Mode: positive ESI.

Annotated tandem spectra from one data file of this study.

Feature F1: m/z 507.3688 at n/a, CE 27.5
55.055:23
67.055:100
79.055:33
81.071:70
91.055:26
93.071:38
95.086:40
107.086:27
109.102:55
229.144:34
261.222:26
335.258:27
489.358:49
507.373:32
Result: Ion formula C30H51O6+; adduct and structure open. Estimated probability 0.99.
Peak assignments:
- m/z 55.055 C4H7+
- m/z 67.055 C5H7+
- m/z 79.055 C6H7+
- m/z 81.071 C6H9+
- m/z 91.055 C7H7+
- m/z 93.071 C7H9+
- m/z 95.086 C7H11+
- m/z 107.086 C8H11+
- m/z 109.102 C8H13+
- m/z 229.144 C12H21O4+
- m/z 261.222 C18H29O+
- m/z 335.258 C21H35O3+
- m/z 489.358 C30H49O5+
- m/z 507.373 precursor

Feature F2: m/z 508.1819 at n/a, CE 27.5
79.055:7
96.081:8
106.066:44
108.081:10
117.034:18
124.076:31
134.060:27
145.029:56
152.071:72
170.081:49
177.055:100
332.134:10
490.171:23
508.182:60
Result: Ion formula C24H30NO11+; adduct and structure open. Estimated probability 1.00.
Peak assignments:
- m/z 79.055 C6H7+
- m/z 96.081 C6H10N+
- m/z 106.066 C7H8N+
- m/z 108.081 C7H10N+
- m/z 117.034 C8H5O+
- m/z 124.076 C7H10NO+
- m/z 134.060 C8H8NO+
- m/z 145.029 C9H5O2+
- m/z 152.071 C8H10NO2+
- m/z 170.081 C8H12NO3+
- m/z 177.055 C10H9O3+
- m/z 332.134 C14H22NO8+
- m/z 490.171 C24H28NO10+
- m/z 508.182 precursor

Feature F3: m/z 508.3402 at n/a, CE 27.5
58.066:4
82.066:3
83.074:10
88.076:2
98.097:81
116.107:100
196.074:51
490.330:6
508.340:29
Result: Ion formula C25H51NO7P+; adduct and structure open. Class: Glycerophospholipids. Estimated probability 0.97.
Peak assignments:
- m/z 98.097 C6H12N+
- m/z 116.107 C6H14NO+
- m/z 196.074 C6H15NO4P+
- m/z 490.330 C25H49NO6P+
- m/z 508.340 precursor

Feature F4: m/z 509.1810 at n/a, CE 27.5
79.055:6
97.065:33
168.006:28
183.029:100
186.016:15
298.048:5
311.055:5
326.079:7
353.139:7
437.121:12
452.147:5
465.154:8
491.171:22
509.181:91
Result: Precursor ion composition C28H29O9+; no structure assigned.
Peak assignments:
- m/z 79.055 C6H7+
- m/z 97.065 C6H9O+
- m/z 168.006 C7H4O5+•
- m/z 183.029 C8H7O5+
- m/z 186.016 C7H6O6+•
- m/z 311.055 C17H11O6+
- m/z 353.139 C21H21O5+
- m/z 465.154 C26H25O8+
- m/z 491.171 C28H27O8+
- m/z 509.181 precursor

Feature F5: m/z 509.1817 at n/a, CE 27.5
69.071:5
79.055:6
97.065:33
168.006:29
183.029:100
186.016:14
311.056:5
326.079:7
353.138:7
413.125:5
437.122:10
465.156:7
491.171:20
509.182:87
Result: Level 4: C28H29O9+.
Peak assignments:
- m/z 69.071 C5H9+
- m/z 79.055 C6H7+
- m/z 97.065 C6H9O+
- m/z 168.006 C7H4O5+•
- m/z 183.029 C8H7O5+
- m/z 186.016 C7H6O6+•
- m/z 311.056 C17H11O6+
- m/z 353.138 C21H21O5+
- m/z 413.125 C22H21O8+
- m/z 465.156 C26H25O8+
- m/z 491.171 C28H27O8+
- m/z 509.182 precursor

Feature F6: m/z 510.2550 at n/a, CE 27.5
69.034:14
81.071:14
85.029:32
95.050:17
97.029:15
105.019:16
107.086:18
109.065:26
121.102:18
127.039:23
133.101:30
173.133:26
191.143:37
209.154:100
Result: Likely formula C22H36O12 ([M+NH4]+, ion C22H40NO12+). Estimated probability 0.93.
Peak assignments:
- m/z 69.034 C4H5O+
- m/z 81.071 C6H9+
- m/z 85.029 C4H5O2+
- m/z 95.050 C6H7O+
- m/z 97.029 C5H5O2+
- m/z 105.019 C3H5O4+
- m/z 107.086 C8H11+
- m/z 109.065 C7H9O+
- m/z 121.102 C9H13+
- m/z 127.039 C6H7O3+
- m/z 133.101 C10H13+
- m/z 173.133 C13H17+
- m/z 191.143 C13H19O+
- m/z 209.154 C13H21O2+

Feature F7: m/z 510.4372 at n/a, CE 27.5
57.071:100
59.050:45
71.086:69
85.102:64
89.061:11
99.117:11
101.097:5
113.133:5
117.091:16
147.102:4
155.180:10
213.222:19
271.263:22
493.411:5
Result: Likely formula C27H56O7 ([M+NH4]+, ion C27H60NO7+). Estimated probability 0.99.
Peak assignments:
- m/z 57.071 C4H9+
- m/z 59.050 C3H7O+
- m/z 71.086 C5H11+
- m/z 85.102 C6H13+
- m/z 99.117 C7H15+
- m/z 101.097 C6H13O+
- m/z 113.133 C8H17+
- m/z 117.091 C6H13O2+
- m/z 147.102 C7H15O3+
- m/z 155.180 C11H23+
- m/z 213.222 C14H29O+
- m/z 271.263 C17H35O2+
- m/z 493.411 C27H57O7+
Structure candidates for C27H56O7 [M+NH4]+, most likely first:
- CCCCCCCCCCCOCC(C)OCC(C)OCC(C)OCC(C)OCCOCCO (in silico), p=0.22
- not listed, p=0.78

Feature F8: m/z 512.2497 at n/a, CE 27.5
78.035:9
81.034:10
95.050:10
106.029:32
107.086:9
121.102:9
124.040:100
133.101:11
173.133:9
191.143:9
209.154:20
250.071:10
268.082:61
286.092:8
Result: Precursor ion composition C25H38NO10+; no structure assigned.
Peak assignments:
- m/z 78.035 C5H4N+
- m/z 81.034 C5H5O+
- m/z 95.050 C6H7O+
- m/z 106.029 C6H4NO+
- m/z 107.086 C8H11+
- m/z 121.102 C9H13+
- m/z 124.040 C6H6NO2+
- m/z 133.101 C10H13+
- m/z 173.133 C13H17+
- m/z 191.143 C13H19O+
- m/z 209.154 C13H21O2+
- m/z 250.071 C12H12NO5+
- m/z 268.082 C12H14NO6+
- m/z 286.092 C12H16NO7+

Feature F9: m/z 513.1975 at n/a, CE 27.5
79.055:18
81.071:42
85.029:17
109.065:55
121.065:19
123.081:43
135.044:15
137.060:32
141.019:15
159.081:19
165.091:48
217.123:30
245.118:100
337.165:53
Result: Ion formula C24H33O12+; adduct and structure open. Estimated probability 0.99.
Peak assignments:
- m/z 79.055 C6H7+
- m/z 81.071 C6H9+
- m/z 85.029 C4H5O2+
- m/z 109.065 C7H9O+
- m/z 121.065 C8H9O+
- m/z 123.081 C8H11O+
- m/z 135.044 C8H7O2+
- m/z 137.060 C8H9O2+
- m/z 141.019 C6H5O4+
- m/z 159.081 C11H11O+
- m/z 165.091 C10H13O2+
- m/z 217.123 C14H17O2+
- m/z 245.118 C15H17O3+
- m/z 337.165 C18H25O6+

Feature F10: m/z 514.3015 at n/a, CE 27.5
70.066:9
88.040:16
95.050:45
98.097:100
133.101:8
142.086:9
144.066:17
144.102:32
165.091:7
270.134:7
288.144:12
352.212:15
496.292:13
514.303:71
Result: Ion formula probably C26H44NO9+. Estimated probability 0.61.
Peak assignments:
- m/z 70.066 C4H8N+
- m/z 88.040 C3H6NO2+
- m/z 95.050 C6H7O+
- m/z 98.097 C6H12N+
- m/z 133.101 C10H13+
- m/z 142.086 C7H12NO2+
- m/z 144.066 C6H10NO3+
- m/z 144.102 C7H14NO2+
- m/z 165.091 C10H13O2+
- m/z 270.134 C13H20NO5+
- m/z 288.144 C13H22NO6+
- m/z 352.212 C19H30NO5+
- m/z 496.292 C26H42NO8+
- m/z 514.303 precursor

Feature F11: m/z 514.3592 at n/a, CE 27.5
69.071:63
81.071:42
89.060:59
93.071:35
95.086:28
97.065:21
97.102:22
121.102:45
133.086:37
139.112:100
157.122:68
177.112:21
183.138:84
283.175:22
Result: Likely formula C24H48O10 ([M+NH4]+, ion C24H52NO10+). Class: Fatty Acyls. Estimated probability 0.95.
Peak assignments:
- m/z 69.071 C5H9+
- m/z 81.071 C6H9+
- m/z 89.060 C4H9O2+
- m/z 93.071 C7H9+
- m/z 95.086 C7H11+
- m/z 97.065 C6H9O+
- m/z 97.102 C7H13+
- m/z 121.102 C9H13+
- m/z 133.086 C6H13O3+
- m/z 139.112 C9H15O+
- m/z 157.122 C9H17O2+
- m/z 177.112 C8H17O4+
- m/z 183.138 C11H19O2+
- m/z 283.175 C12H27O7+
Structure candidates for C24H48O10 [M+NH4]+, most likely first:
- COC(=O)CCCCCCCCOCCOCCOCCOCCOCCOCCOCCO (in silico), p=0.10
- not listed, p=0.90

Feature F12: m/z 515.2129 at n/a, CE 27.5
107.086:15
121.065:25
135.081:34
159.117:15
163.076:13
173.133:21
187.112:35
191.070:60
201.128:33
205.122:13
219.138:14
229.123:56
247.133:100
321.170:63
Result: Ion formula probably C24H35O12+. Estimated probability 0.79.
Peak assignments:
- m/z 107.086 C8H11+
- m/z 121.065 C8H9O+
- m/z 135.081 C9H11O+
- m/z 159.117 C12H15+
- m/z 163.076 C10H11O2+
- m/z 173.133 C13H17+
- m/z 187.112 C13H15O+
- m/z 191.070 C11H11O3+
- m/z 201.128 C14H17O+
- m/z 205.122 C13H17O2+
- m/z 219.138 C14H19O2+
- m/z 229.123 C15H17O2+
- m/z 247.133 C15H19O3+
- m/z 321.170 C18H25O5+
Structure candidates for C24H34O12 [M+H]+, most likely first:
- CC(C=CC1(O)C(C)=CC(=O)CC1(C)C)=CC(=O)OCC(O)COC1OC(C(=O)O)C(O)C(O)C1O (in silico), p=0.07
- CC(C=CC1(O)C(C)=CC(=O)CC1(C)C)=CC(=O)OCC(CO)OC1OC(C(=O)O)C(O)C(O)C1O (in silico), p=0.03
- not listed, p=0.90

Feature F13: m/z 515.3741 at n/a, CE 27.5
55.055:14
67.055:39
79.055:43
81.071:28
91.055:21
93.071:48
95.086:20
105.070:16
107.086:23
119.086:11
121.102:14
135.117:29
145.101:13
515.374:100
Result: Ion formula C32H51O5+; adduct and structure open. Estimated probability 0.99.
Peak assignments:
- m/z 55.055 C4H7+
- m/z 67.055 C5H7+
- m/z 79.055 C6H7+
- m/z 81.071 C6H9+
- m/z 91.055 C7H7+
- m/z 93.071 C7H9+
- m/z 95.086 C7H11+
- m/z 105.070 C8H9+
- m/z 107.086 C8H11+
- m/z 119.086 C9H11+
- m/z 121.102 C9H13+
- m/z 135.117 C10H15+
- m/z 145.101 C11H13+
- m/z 515.374 precursor

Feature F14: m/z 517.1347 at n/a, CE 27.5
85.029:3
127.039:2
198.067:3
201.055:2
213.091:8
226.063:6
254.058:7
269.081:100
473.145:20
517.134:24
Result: [M+H]+ of C25H24O12. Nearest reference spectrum 6'-Malonyl Ononin, COc1ccc(-c2coc3cc(OC4OC(COC(=O)CC(=O)O)C(O)C(O)C4O)ccc3c2=O)cc1; the fit is partial, so an isomer is as likely.
Peak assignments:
- m/z 213.091 C14H13O2+
- m/z 269.081 C16H13O4+
- m/z 517.134 precursor

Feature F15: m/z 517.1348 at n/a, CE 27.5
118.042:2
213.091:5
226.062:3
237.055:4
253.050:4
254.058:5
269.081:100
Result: [M+H]+ of 6'-Malonyl Ononin (C25H24O12); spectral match. COc1ccc(-c2coc3cc(OC4OC(COC(=O)CC(=O)O)C(O)C(O)C4O)ccc3c2=O)cc1 Regioisomers cannot be ruled out by MS2.
Peak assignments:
- m/z 213.091 C14H13O2+
- m/z 237.055 C15H9O3+
- m/z 253.050 C15H9O4+
- m/z 269.081 C16H13O4+

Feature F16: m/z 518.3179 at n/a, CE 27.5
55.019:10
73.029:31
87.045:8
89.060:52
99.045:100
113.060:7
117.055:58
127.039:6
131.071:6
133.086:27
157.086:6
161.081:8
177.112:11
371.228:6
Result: Likely formula C22H44O12 ([M+NH4]+, ion C22H48NO12+). Estimated probability 0.93.
Peak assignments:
- m/z 55.019 C3H3O+
- m/z 73.029 C3H5O2+
- m/z 87.045 C4H7O2+
- m/z 89.060 C4H9O2+
- m/z 99.045 C5H7O2+
- m/z 113.060 C6H9O2+
- m/z 117.055 C5H9O3+
- m/z 127.039 C6H7O3+
- m/z 131.071 C6H11O3+
- m/z 133.086 C6H13O3+
- m/z 157.086 C8H13O3+
- m/z 161.081 C7H13O4+
- m/z 177.112 C8H17O4+
- m/z 371.228 C16H35O9+
Structure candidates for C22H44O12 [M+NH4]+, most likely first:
- COC(=O)CCOCCOCCOCCOCCOCCOCCOCCOCCOCCO, p=0.47
- COCCOCCOCCOCCOCCOCCOCCOCCOCCOCCC(=O)O, p=0.04
- not listed, p=0.49

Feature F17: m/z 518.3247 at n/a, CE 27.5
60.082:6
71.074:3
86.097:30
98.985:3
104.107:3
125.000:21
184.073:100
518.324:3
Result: Lipid: LPC 18:3 (C26H48NO7P, [M+H]+). Double-bond position and branching are not determined.
Peak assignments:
- m/z 60.082 C3H10N+
- m/z 86.097 C5H12N+
- m/z 125.000 C2H6O4P+
- m/z 184.073 C5H15NO4P+
- m/z 518.324 precursor

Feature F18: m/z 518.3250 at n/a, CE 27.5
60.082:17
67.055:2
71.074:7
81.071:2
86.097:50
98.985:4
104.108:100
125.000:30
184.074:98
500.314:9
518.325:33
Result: LPC 18:3, C26H48NO7P, [M+H]+; lysophosphatidylcholine by its class-specific fragments.
Peak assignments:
- m/z 60.082 C3H10N+
- m/z 86.097 C5H12N+
- m/z 104.108 C5H14NO+
- m/z 125.000 C2H6O4P+
- m/z 184.074 C5H15NO4P+
- m/z 500.314 C26H47NO6P+
- m/z 518.325 precursor

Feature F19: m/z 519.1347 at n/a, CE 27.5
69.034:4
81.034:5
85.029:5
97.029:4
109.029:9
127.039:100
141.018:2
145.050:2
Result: Ion formula C21H27O15+; adduct and structure open. Estimated probability 1.00.
Peak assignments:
- m/z 69.034 C4H5O+
- m/z 81.034 C5H5O+
- m/z 85.029 C4H5O2+
- m/z 97.029 C5H5O2+
- m/z 109.029 C6H5O2+
- m/z 127.039 C6H7O3+

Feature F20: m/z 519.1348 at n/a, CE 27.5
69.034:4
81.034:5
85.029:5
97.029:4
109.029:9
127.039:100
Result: Ion formula C21H27O15+; adduct and structure open. Estimated probability 1.00.
Peak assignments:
- m/z 81.034 C5H5O+
- m/z 85.029 C4H5O2+
- m/z 97.029 C5H5O2+
- m/z 109.029 C6H5O2+
- m/z 127.039 C6H7O3+
